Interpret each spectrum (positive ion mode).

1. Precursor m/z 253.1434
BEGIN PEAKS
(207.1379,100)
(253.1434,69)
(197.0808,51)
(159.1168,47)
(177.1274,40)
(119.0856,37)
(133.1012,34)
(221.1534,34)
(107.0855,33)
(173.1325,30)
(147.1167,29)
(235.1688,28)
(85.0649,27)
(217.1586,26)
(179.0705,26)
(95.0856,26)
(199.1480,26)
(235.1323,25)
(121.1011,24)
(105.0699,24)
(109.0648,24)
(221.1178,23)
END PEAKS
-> Likely formula C14H20O4 ([M+H]+, ion C14H21O4+). (p = 0.75). Retention 8.0 min.
Peaks: 85.0649 C5H9O+; 95.0856 C7H11+; 105.0699 C8H9+; 107.0855 C8H11+; 109.0648 C7H9O+; 119.0856 C9H11+; 121.1011 C9H13+; 133.1012 C10H13+; 147.1167 C11H15+; 159.1168 C12H15+; 173.1325 C13H17+; 177.1274 C12H17O+; 179.0705 C10H11O3+; 197.0808 C10H13O4+; 207.1379 C13H19O2+; 221.1178 C13H17O3+; 235.1323 C14H19O3+; 253.1434 C14H21O4+ precursor

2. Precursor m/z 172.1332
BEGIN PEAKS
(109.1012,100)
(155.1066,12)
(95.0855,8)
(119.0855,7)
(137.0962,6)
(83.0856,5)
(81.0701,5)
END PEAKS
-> Ion formula C9H18NO2+; adduct and structure open. (p = 1.00). Retention 8.0 min.
Peaks: 81.0701 C6H9+; 83.0856 C6H11+; 95.0855 C7H11+; 109.1012 C8H13+; 119.0855 C9H11+; 137.0962 C9H13O+; 155.1066 C9H15O2+

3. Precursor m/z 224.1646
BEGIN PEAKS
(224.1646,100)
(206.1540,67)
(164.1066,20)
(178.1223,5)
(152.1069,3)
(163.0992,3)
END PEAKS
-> Likely formula C13H21NO2 ([M+H]+, ion C13H22NO2+). (p = 0.86). Retention 8.0 min.
Peaks: 152.1069 C9H14NO+; 164.1066 C10H14NO+; 178.1223 C11H16NO+; 206.1540 C13H20NO+; 224.1646 C13H22NO2+ precursor

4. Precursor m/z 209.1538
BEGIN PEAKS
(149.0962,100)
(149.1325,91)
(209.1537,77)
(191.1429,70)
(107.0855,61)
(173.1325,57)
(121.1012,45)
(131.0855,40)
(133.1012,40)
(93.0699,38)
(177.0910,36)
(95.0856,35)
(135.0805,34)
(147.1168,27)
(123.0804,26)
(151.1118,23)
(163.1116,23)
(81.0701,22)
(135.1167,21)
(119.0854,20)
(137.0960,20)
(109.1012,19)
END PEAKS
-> Ion formula C13H21O2+; adduct and structure open. (p = 1.00). Retention 7.6 min.
Peaks: 81.0701 C6H9+; 93.0699 C7H9+; 95.0856 C7H11+; 107.0855 C8H11+; 109.1012 C8H13+; 119.0854 C9H11+; 121.1012 C9H13+; 123.0804 C8H11O+; 131.0855 C10H11+; 133.1012 C10H13+; 135.0805 C9H11O+; 135.1167 C10H15+; 137.0960 C9H13O+; 147.1168 C11H15+; 149.0962 C10H13O+; 149.1325 C11H17+; 151.1118 C10H15O+; 163.1116 C11H15O+; 173.1325 C13H17+; 191.1429 C13H19O+; 209.1537 C13H21O2+ precursor

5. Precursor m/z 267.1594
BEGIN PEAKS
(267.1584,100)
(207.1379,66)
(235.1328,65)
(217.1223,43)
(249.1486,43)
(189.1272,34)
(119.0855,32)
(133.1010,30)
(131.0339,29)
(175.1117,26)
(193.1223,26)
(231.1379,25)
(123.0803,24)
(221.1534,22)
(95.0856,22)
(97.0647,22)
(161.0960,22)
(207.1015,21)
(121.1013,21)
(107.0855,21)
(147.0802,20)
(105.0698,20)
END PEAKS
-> Ion formula C15H23O4+; adduct and structure open. (p = 1.00). Retention 7.7 min.
Peaks: 95.0856 C7H11+; 97.0647 C6H9O+; 105.0698 C8H9+; 107.0855 C8H11+; 119.0855 C9H11+; 121.1013 C9H13+; 123.0803 C8H11O+; 131.0339 C5H7O4+; 133.1010 C10H13+; 147.0802 C10H11O+; 161.0960 C11H13O+; 175.1117 C12H15O+; 189.1272 C13H17O+; 193.1223 C12H17O2+; 207.1015 C12H15O3+; 207.1379 C13H19O2+; 217.1223 C14H17O2+; 221.1534 C14H21O2+; 231.1379 C15H19O2+; 235.1328 C14H19O3+; 249.1486 C15H21O3+; 267.1584 C15H23O4+ precursor

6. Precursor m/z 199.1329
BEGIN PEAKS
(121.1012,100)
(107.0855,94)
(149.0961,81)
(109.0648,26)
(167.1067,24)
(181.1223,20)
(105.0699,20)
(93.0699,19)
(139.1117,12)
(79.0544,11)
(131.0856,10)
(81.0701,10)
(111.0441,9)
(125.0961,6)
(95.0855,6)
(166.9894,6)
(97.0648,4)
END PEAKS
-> Likely formula C11H18O3 ([M+H]+, ion C11H19O3+). (p = 0.86). Retention 7.7 min.
Peaks: 79.0544 C6H7+; 81.0701 C6H9+; 93.0699 C7H9+; 95.0855 C7H11+; 97.0648 C6H9O+; 105.0699 C8H9+; 107.0855 C8H11+; 109.0648 C7H9O+; 111.0441 C6H7O2+; 121.1012 C9H13+; 125.0961 C8H13O+; 131.0856 C10H11+; 139.1117 C9H15O+; 149.0961 C10H13O+; 167.1067 C10H15O2+; 181.1223 C11H17O2+

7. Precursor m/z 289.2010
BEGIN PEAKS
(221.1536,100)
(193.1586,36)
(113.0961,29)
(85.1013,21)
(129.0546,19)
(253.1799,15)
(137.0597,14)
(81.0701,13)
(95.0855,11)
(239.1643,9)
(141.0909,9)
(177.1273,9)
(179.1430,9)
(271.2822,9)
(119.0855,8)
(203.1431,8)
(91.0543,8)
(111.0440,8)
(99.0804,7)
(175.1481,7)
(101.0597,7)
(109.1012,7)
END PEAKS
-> Likely formula C15H28O5 ([M+H]+, ion C15H29O5+). (p = 0.99). Retention 8.0 min.
Peaks: 81.0701 C6H9+; 85.1013 C6H13+; 91.0543 C7H7+; 95.0855 C7H11+; 99.0804 C6H11O+; 101.0597 C5H9O2+; 109.1012 C8H13+; 111.0440 C6H7O2+; 113.0961 C7H13O+; 119.0855 C9H11+; 129.0546 C6H9O3+; 137.0597 C8H9O2+; 141.0909 C8H13O2+; 175.1481 C13H19+; 177.1273 C12H17O+; 179.1430 C12H19O+; 193.1586 C13H21O+; 203.1431 C14H19O+; 221.1536 C14H21O2+; 239.1643 C14H23O3+; 253.1799 C15H25O3+

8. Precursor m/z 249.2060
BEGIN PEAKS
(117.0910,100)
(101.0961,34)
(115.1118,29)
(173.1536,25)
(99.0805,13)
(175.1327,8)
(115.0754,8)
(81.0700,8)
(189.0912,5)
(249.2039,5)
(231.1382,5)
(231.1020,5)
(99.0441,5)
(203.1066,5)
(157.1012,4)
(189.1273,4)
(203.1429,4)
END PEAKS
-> Likely formula C13H28O4 ([M+H]+, ion C13H29O4+). Likely class: Organooxygen compounds. (p = 0.98). Retention 7.9 min.
Peaks: 81.0700 C6H9+; 99.0441 C5H7O2+; 99.0805 C6H11O+; 101.0961 C6H13O+; 115.0754 C6H11O2+; 115.1118 C7H15O+; 117.0910 C6H13O2+; 173.1536 C10H21O2+; 175.1327 C9H19O3+; 249.2039 C13H29O4+ precursor

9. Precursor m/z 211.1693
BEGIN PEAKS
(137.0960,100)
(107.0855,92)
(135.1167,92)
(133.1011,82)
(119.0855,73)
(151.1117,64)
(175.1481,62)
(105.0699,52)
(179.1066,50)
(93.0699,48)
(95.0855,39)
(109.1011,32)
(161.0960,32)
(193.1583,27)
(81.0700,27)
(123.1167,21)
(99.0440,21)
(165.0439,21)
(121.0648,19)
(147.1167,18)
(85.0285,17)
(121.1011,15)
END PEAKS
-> Likely formula C13H22O2 ([M+H]+, ion C13H23O2+). (p = 0.92). Retention 8.0 min.
Peaks: 81.0700 C6H9+; 85.0285 C4H5O2+; 93.0699 C7H9+; 95.0855 C7H11+; 99.0440 C5H7O2+; 105.0699 C8H9+; 107.0855 C8H11+; 109.1011 C8H13+; 121.1011 C9H13+; 123.1167 C9H15+; 133.1011 C10H13+; 135.1167 C10H15+; 137.0960 C9H13O+; 147.1167 C11H15+; 151.1117 C10H15O+; 175.1481 C13H19+; 193.1583 C13H21O+

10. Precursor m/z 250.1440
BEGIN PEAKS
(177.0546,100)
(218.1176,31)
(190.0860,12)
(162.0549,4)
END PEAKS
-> Ion formula C14H20NO3+; adduct and structure open. (p = 0.99). Retention 7.7 min.
Peaks: 162.0549 C9H8NO2+; 177.0546 C10H9O3+; 190.0860 C11H12NO2+; 218.1176 C13H16NO2+

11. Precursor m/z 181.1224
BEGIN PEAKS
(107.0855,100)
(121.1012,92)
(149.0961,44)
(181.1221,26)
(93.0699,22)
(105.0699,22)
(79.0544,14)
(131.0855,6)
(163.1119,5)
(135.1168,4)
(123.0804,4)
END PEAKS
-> Ion formula C11H17O2+; adduct and structure open. (p = 1.00) May be an in-source fragment of scan 6. Retention 7.7 min.
Peaks: 79.0544 C6H7+; 93.0699 C7H9+; 105.0699 C8H9+; 107.0855 C8H11+; 121.1012 C9H13+; 123.0804 C8H11O+; 131.0855 C10H11+; 135.1168 C10H15+; 149.0961 C10H13O+; 163.1119 C11H15O+; 181.1221 C11H17O2+ precursor

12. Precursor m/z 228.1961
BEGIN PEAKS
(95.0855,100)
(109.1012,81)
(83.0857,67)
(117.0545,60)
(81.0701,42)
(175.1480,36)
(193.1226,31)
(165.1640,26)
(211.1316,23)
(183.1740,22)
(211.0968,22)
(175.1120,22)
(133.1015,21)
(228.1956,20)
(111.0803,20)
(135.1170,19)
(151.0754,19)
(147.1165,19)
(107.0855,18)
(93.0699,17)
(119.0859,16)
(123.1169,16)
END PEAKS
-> Ion formula C13H26NO2+; adduct and structure open. (p = 0.99). Retention 7.7 min.
Peaks: 81.0701 C6H9+; 83.0857 C6H11+; 93.0699 C7H9+; 95.0855 C7H11+; 107.0855 C8H11+; 109.1012 C8H13+; 111.0803 C7H11O+; 119.0859 C9H11+; 123.1169 C9H15+; 133.1015 C10H13+; 135.1170 C10H15+; 147.1165 C11H15+; 165.1640 C12H21+; 175.1480 C13H19+; 183.1740 C12H23O+; 228.1956 C13H26NO2+ precursor

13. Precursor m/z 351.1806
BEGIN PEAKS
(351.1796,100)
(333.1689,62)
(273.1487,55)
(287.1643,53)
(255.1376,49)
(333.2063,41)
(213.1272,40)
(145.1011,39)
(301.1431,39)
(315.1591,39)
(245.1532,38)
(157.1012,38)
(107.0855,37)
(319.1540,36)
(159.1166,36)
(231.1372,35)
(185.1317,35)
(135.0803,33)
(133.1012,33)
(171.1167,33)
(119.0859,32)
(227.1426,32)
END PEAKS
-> Likely formula C19H26O6 ([M+H]+, ion C19H27O6+). (p = 0.87). Retention 7.7 min.
Peaks: 107.0855 C8H11+; 119.0859 C9H11+; 133.1012 C10H13+; 135.0803 C9H11O+; 145.1011 C11H13+; 157.1012 C12H13+; 159.1166 C12H15+; 171.1167 C13H15+; 185.1317 C14H17+; 213.1272 C15H17O+; 227.1426 C16H19O+; 231.1372 C15H19O2+; 245.1532 C16H21O2+; 255.1376 C17H19O2+; 273.1487 C17H21O3+; 287.1643 C18H23O3+; 301.1431 C18H21O4+; 315.1591 C19H23O4+; 319.1540 C18H23O5+; 333.1689 C19H25O5+; 351.1796 C19H27O6+ precursor

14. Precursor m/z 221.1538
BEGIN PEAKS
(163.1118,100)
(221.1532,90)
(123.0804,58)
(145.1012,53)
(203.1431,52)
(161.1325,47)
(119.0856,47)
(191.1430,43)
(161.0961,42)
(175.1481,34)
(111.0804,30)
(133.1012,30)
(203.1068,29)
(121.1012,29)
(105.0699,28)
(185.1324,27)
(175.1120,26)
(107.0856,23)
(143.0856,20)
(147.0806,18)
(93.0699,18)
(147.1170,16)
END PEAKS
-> Ion formula C14H21O2+; adduct and structure open. (p = 1.00). Retention 7.6 min.
Peaks: 93.0699 C7H9+; 105.0699 C8H9+; 107.0856 C8H11+; 111.0804 C7H11O+; 119.0856 C9H11+; 121.1012 C9H13+; 123.0804 C8H11O+; 133.1012 C10H13+; 143.0856 C11H11+; 145.1012 C11H13+; 147.0806 C10H11O+; 147.1170 C11H15+; 161.0961 C11H13O+; 161.1325 C12H17+; 163.1118 C11H15O+; 175.1120 C12H15O+; 175.1481 C13H19+; 185.1324 C14H17+; 191.1430 C13H19O+; 203.1431 C14H19O+; 221.1532 C14H21O2+ precursor

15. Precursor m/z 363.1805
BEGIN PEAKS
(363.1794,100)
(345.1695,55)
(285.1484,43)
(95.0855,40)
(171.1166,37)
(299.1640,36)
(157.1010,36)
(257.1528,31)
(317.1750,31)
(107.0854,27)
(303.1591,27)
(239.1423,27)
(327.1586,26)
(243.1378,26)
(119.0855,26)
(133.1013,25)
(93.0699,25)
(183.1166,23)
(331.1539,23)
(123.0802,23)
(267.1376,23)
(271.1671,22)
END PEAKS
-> Likely formula C20H26O6 ([M+H]+, ion C20H27O6+). (p = 0.83). Retention 7.7 min.
Peaks: 93.0699 C7H9+; 95.0855 C7H11+; 107.0854 C8H11+; 119.0855 C9H11+; 123.0802 C8H11O+; 133.1013 C10H13+; 157.1010 C12H13+; 171.1166 C13H15+; 183.1166 C14H15+; 239.1423 C17H19O+; 243.1378 C16H19O2+; 257.1528 C17H21O2+; 267.1376 C18H19O2+; 285.1484 C18H21O3+; 299.1640 C19H23O3+; 303.1591 C18H23O4+; 317.1750 C19H25O4+; 327.1586 C20H23O4+; 331.1539 C19H23O5+; 345.1695 C20H25O5+; 363.1794 C20H27O6+ precursor
Candidates for C20H26O6 [M+H]+, with the chance of each: COC1CC2(C)C(=O)OC3C(O)c4c(cc(=O)oc4C(C)C)C(C)(C1)C32, p=0.07; C=C1CC23CC1CCC2C12CC(OC)C(O)C(C)(C(=O)O1)C2C3C(=O)O, p=0.04; C=C1CC23CC1CCC2C1(CCC(=O)O)OC(=O)C(C)C1C3C(=O)OC, p=0.03; not listed, p=0.86

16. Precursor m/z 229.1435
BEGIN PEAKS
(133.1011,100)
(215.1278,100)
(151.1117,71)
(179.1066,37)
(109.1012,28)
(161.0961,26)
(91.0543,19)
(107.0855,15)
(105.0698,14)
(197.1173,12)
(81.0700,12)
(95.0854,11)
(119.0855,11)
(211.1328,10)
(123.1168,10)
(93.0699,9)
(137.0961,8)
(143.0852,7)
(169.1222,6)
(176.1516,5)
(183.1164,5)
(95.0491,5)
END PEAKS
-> Likely formula C12H20O4 ([M+H]+, ion C12H21O4+). (p = 0.98). Retention 8.0 min.
Peaks: 81.0700 C6H9+; 91.0543 C7H7+; 93.0699 C7H9+; 95.0491 C6H7O+; 95.0854 C7H11+; 105.0698 C8H9+; 107.0855 C8H11+; 109.1012 C8H13+; 119.0855 C9H11+; 123.1168 C9H15+; 133.1011 C10H13+; 137.0961 C9H13O+; 143.0852 C11H11+; 151.1117 C10H15O+; 161.0961 C11H13O+; 169.1222 C10H17O2+; 179.1066 C11H15O2+; 197.1173 C11H17O3+; 211.1328 C12H19O3+; 215.1278 C11H19O4+

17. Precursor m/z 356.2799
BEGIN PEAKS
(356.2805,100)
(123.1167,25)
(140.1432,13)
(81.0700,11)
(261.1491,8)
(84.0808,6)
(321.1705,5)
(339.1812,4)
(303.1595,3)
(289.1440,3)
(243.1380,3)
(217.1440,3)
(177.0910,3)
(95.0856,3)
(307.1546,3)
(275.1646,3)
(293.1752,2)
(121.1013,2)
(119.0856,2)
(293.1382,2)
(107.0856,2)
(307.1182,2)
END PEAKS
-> Likely formula C20H37NO4 ([M+H]+, ion C20H38NO4+). (p = 0.96). Retention 7.7 min.
Peaks: 81.0700 C6H9+; 84.0808 C5H10N+; 95.0856 C7H11+; 107.0856 C8H11+; 119.0856 C9H11+; 121.1013 C9H13+; 123.1167 C9H15+; 140.1432 C9H18N+; 177.0910 C11H13O2+; 217.1440 C11H21O4+; 356.2805 C20H38NO4+ precursor

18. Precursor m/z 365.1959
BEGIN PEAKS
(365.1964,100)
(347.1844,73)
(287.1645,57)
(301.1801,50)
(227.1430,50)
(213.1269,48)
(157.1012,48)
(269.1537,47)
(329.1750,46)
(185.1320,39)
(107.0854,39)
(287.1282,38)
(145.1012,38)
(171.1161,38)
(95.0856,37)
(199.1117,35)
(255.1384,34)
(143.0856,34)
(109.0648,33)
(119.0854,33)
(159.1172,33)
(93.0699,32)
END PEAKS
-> Likely formula C20H28O6 ([M+H]+, ion C20H29O6+). (p = 0.92). Retention 8.0 min.
Peaks: 93.0699 C7H9+; 95.0856 C7H11+; 107.0854 C8H11+; 109.0648 C7H9O+; 119.0854 C9H11+; 143.0856 C11H11+; 145.1012 C11H13+; 157.1012 C12H13+; 159.1172 C12H15+; 171.1161 C13H15+; 185.1320 C14H17+; 199.1117 C14H15O+; 213.1269 C15H17O+; 227.1430 C16H19O+; 255.1384 C17H19O2+; 269.1537 C18H21O2+; 287.1282 C17H19O4+; 287.1645 C18H23O3+; 301.1801 C19H25O3+; 329.1750 C20H25O4+; 347.1844 C20H27O5+; 365.1964 C20H29O6+ precursor

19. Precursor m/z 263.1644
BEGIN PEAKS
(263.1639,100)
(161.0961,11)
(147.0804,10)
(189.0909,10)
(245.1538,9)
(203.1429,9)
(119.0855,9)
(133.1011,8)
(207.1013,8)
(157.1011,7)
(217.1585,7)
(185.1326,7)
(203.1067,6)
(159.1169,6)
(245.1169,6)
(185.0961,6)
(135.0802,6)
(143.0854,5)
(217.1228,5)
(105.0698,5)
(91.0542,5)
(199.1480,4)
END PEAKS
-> Ion formula C16H23O3+; adduct and structure open. (p = 1.00). Retention 7.6 min.
Peaks: 91.0542 C7H7+; 105.0698 C8H9+; 119.0855 C9H11+; 133.1011 C10H13+; 135.0802 C9H11O+; 143.0854 C11H11+; 147.0804 C10H11O+; 157.1011 C12H13+; 159.1169 C12H15+; 161.0961 C11H13O+; 185.0961 C13H13O+; 185.1326 C14H17+; 189.0909 C12H13O2+; 199.1480 C15H19+; 203.1067 C13H15O2+; 203.1429 C14H19O+; 207.1013 C12H15O3+; 217.1228 C14H17O2+; 217.1585 C15H21O+; 245.1538 C16H21O2+; 263.1639 C16H23O3+ precursor

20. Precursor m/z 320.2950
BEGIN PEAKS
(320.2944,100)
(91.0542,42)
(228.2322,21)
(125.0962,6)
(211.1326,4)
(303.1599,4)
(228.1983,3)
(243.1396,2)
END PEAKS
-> Ion formula C21H38NO+; adduct and structure open. (p = 1.00). Retention 7.7 min.
Peaks: 91.0542 C7H7+; 125.0962 C8H13O+; 228.2322 C14H30NO+; 320.2944 C21H38NO+ precursor
Candidates for C21H38NO [M]+, with the chance of each: benzyl-(2-hydroxydodecyl)-dimethylazanium, CCCCCCCCCCC(O)C[N+](C)(C)Cc1ccccc1, p=0.18; benzyl-(12-hydroxydodecyl)-dimethylazanium, C[N+](C)(CCCCCCCCCCCCO)Cc1ccccc1, p=0.12; benzyl-(11-hydroxydodecyl)-dimethylazanium, CC(O)CCCCCCCCCC[N+](C)(C)Cc1ccccc1, p=0.05; not listed, p=0.65

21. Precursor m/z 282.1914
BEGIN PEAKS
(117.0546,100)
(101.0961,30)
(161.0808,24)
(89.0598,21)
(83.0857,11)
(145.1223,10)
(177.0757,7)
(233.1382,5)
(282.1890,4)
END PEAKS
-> Likely formula C12H24O6 ([M+NH4]+, ion C12H28NO6+). (p = 0.99). Retention 7.7 min.
Peaks: 83.0857 C6H11+; 89.0598 C4H9O2+; 101.0961 C6H13O+; 117.0546 C5H9O3+; 145.1223 C8H17O2+; 233.1382 C11H21O5+; 282.1890 C12H28NO6+ precursor

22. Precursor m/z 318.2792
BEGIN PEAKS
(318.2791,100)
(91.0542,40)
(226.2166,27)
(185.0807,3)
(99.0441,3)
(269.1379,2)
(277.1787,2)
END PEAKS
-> Likely formula C21H36NO ([M]+, ion C21H36NO+). (p = 0.90). Retention 8.1 min.
Peaks: 91.0542 C7H7+; 226.2166 C14H28NO+; 318.2791 C21H36NO+ precursor
Candidates for C21H36NO [M]+, with the chance of each: CC(=O)CCCCCCCCCC[N+](C)(C)Cc1ccccc1 (in silico), p=0.18; not listed, p=0.82

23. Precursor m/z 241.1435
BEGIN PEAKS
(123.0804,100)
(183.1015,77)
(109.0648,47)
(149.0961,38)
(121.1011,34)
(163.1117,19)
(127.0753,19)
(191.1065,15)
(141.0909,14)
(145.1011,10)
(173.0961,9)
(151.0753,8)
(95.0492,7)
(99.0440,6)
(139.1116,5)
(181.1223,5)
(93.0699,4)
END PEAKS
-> Ion formula C13H21O4+; adduct and structure open. (p = 1.00). Retention 7.8 min.
Peaks: 93.0699 C7H9+; 95.0492 C6H7O+; 99.0440 C5H7O2+; 109.0648 C7H9O+; 121.1011 C9H13+; 123.0804 C8H11O+; 127.0753 C7H11O2+; 139.1116 C9H15O+; 141.0909 C8H13O2+; 145.1011 C11H13+; 149.0961 C10H13O+; 151.0753 C9H11O2+; 163.1117 C11H15O+; 173.0961 C12H13O+; 181.1223 C11H17O2+; 183.1015 C10H15O3+; 191.1065 C12H15O2+

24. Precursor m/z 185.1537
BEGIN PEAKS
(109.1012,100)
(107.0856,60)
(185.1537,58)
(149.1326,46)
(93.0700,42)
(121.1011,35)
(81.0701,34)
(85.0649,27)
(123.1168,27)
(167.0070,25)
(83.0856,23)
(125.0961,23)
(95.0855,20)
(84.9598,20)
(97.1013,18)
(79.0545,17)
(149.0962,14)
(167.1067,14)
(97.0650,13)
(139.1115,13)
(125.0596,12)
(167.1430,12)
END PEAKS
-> Likely formula C11H20O2 ([M+H]+, ion C11H21O2+). (p = 0.87). Retention 7.6 min.
Peaks: 79.0545 C6H7+; 81.0701 C6H9+; 83.0856 C6H11+; 85.0649 C5H9O+; 93.0700 C7H9+; 95.0855 C7H11+; 97.0650 C6H9O+; 97.1013 C7H13+; 107.0856 C8H11+; 109.1012 C8H13+; 121.1011 C9H13+; 123.1168 C9H15+; 125.0961 C8H13O+; 139.1115 C9H15O+; 149.1326 C11H17+; 167.1430 C11H19O+; 185.1537 C11H21O2+ precursor

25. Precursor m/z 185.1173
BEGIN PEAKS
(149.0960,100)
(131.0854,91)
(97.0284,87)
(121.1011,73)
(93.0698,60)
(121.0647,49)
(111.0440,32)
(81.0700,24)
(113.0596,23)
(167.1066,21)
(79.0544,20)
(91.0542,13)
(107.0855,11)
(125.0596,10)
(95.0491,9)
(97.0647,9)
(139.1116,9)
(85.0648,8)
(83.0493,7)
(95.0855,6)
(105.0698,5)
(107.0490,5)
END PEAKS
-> Likely formula C10H16O3 ([M+H]+, ion C10H17O3+). (p = 0.93). Retention 7.7 min.
Peaks: 79.0544 C6H7+; 81.0700 C6H9+; 83.0493 C5H7O+; 85.0648 C5H9O+; 91.0542 C7H7+; 93.0698 C7H9+; 95.0491 C6H7O+; 95.0855 C7H11+; 97.0284 C5H5O2+; 97.0647 C6H9O+; 105.0698 C8H9+; 107.0490 C7H7O+; 107.0855 C8H11+; 111.0440 C6H7O2+; 113.0596 C6H9O2+; 121.0647 C8H9O+; 121.1011 C9H13+; 125.0596 C7H9O2+; 131.0854 C10H11+; 139.1116 C9H15O+; 149.0960 C10H13O+; 167.1066 C10H15O2+

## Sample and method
Source given for the study: environmental samples
Instrument: Q Exactive
Study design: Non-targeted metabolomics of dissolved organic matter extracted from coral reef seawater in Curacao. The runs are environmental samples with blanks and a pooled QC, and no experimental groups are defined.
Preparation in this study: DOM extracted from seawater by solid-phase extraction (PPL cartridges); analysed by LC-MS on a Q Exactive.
This injection: extract: solid-phase extraction (PPL); method: Q Exactive LC-MS; setting: coral reef; material: coral reef seawater dissolved organic matter
Project: DOM - Curacao Coral Reef
Repository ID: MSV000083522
